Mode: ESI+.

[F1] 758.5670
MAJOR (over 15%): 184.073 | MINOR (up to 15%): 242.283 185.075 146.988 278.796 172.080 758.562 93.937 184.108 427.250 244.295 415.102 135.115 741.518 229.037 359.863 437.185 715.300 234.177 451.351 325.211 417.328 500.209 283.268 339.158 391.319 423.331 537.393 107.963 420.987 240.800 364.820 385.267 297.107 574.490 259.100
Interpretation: [M+H]+ of PC 34:2, C42H80NO8P (rule-based lipid annotation). Retention 526 s.

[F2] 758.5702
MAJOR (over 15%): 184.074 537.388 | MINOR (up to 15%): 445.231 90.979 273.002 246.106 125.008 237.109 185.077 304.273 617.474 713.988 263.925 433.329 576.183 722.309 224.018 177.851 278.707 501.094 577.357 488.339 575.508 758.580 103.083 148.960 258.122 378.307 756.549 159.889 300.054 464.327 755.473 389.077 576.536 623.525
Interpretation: Level 3: PC 34:2 | C42H80NO8P | [M+H]+. Retention 528 s.

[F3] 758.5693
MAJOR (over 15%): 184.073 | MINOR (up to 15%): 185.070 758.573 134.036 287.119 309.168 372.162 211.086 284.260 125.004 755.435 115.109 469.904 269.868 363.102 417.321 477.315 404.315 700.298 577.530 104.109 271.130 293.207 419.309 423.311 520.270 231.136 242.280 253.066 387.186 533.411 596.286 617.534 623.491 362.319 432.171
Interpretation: Peaks explained: 309.168 C17H25O5+, 284.260 C17H34NO2+, 184.073 C5H15NO4P+. Fragments are those of a phosphatidylcholine. Mass fits PC 34:2, C42H80NO8P, as [M+H]+. Sum composition; the individual chains are not resolved. Retention 560 s.

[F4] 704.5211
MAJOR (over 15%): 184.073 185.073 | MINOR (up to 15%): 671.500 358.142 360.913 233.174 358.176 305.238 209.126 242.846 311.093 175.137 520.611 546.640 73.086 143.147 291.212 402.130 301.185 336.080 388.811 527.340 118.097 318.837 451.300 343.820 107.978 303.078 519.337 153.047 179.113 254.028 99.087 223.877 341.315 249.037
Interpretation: phosphatidylcholine; PC 30:1; C38H74NO8P; [M+H]+. Only the total of carbons and double bonds is known. Retention 574 s.

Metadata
Sample origin: Mus musculus
MS platform: maXis
Extract: ethanol-water (9:1)
Health: healthy
Genotype: germ free
Method: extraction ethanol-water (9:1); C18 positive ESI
Sex: female
Study: 3D Germ Free and Specific Pathogen Free Mice
MassIVE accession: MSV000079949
